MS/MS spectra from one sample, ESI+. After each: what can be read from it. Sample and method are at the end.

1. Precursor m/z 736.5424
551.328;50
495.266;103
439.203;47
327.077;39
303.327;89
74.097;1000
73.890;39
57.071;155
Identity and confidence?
No confident match or formula. It comes off at 11.8 min.

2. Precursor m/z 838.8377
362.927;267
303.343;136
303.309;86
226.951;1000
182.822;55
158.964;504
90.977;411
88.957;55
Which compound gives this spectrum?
Unknown. It comes off at 12.6 min.

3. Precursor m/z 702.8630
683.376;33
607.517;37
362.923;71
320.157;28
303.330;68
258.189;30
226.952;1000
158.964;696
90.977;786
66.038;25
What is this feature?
No annotation. It comes off at 12.9 min.

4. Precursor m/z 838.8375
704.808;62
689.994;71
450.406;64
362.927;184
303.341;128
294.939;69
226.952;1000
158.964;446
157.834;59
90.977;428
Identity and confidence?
No confident match or formula. It comes off at 12.7 min.

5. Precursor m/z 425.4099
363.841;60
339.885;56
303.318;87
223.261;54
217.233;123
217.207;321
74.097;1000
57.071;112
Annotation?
Not annotated. It comes off at 10.8 min.

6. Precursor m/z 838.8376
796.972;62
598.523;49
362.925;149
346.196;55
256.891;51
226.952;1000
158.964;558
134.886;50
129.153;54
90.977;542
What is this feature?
No confident match or formula. It comes off at 12.8 min.

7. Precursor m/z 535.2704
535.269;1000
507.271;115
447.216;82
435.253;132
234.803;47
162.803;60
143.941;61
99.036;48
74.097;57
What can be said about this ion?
Unassigned. It comes off at 11.2 min.

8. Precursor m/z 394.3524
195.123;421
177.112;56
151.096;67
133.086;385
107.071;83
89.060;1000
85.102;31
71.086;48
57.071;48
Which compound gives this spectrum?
Ion C21H48NO5+, likely [M+NH4]+ of C21H44O5; structure open. Class: Organooxygen compounds. Confidence 0.98. It comes off at 10.7 min.
Candidates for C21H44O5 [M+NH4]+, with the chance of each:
2-[2-[2-(2-tridecoxyethoxy)ethoxy]ethoxy]ethanol, CCCCCCCCCCCCCOCCOCCOCCOCCO, p=13%
2-[2-[2-(2-tridecan-7-yloxyethoxy)ethoxy]ethoxy]ethanol, CCCCCCC(CCCCCC)OCCOCCOCCOCCO, p=6%
CCCCCCCCCCCC(C)OCCOCCOCCOCCO (in silico), p=4%
other, p=77%
Assigned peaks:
57.071 = C4H9+
71.086 = C5H11+
107.071 = C4H11O3+
151.096 = C6H15O4+
195.123 = C8H19O5+

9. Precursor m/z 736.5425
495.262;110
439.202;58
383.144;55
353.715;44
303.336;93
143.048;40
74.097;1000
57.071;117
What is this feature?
Unknown. It comes off at 11.9 min.

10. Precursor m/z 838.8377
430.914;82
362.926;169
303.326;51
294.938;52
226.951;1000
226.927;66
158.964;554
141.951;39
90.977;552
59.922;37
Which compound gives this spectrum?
Not annotated. It comes off at 13.2 min.

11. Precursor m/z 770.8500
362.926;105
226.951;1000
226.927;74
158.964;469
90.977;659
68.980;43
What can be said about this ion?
Unassigned. It comes off at 12.6 min.

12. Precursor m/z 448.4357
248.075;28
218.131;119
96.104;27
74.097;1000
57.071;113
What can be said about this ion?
Unknown. It comes off at 11.4 min.

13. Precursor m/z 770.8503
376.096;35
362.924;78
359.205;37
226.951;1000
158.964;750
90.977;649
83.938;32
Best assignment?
Unknown. It comes off at 13.3 min.

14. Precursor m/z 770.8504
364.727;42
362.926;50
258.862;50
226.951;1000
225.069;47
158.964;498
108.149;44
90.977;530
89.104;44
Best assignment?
Unassigned. It comes off at 12.7 min.

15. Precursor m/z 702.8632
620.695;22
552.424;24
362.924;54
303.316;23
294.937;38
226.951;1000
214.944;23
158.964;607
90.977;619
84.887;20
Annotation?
Not annotated. It comes off at 13.1 min.

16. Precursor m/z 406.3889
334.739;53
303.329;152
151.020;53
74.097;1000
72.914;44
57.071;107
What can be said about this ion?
Not annotated. It comes off at 10.8 min.

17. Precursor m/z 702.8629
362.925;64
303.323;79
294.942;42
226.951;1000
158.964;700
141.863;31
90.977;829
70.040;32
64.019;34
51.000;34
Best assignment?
Unassigned. It comes off at 12.7 min.

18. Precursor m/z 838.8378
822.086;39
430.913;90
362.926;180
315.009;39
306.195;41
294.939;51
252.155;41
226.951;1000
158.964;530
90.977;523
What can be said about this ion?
No annotation. It comes off at 13.3 min.

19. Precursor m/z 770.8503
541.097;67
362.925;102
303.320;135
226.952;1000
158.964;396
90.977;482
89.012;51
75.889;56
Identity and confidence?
Unassigned. It comes off at 12.6 min.

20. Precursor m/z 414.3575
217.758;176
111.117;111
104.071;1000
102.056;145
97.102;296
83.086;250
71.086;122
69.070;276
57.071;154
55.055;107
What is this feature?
The ion is C24H48NO4+. Class: Carboxylic acids and derivatives. Confidence 0.99. It comes off at 10.9 min.
Assigned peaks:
55.055 = C4H7+
57.071 = C4H9+
69.070 = C5H9+
71.086 = C5H11+
83.086 = C6H11+
97.102 = C7H13+
102.056 = C4H8NO2+
104.071 = C4H10NO2+
111.117 = C8H15+

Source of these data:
Source given for the study: environmental samples
Mass spectrometer: Q Exactive HF
Preparation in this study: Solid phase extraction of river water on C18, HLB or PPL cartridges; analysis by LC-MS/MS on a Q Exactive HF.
Extract: HLB solid phase extraction
Material: river water dissolved organic matter
Title: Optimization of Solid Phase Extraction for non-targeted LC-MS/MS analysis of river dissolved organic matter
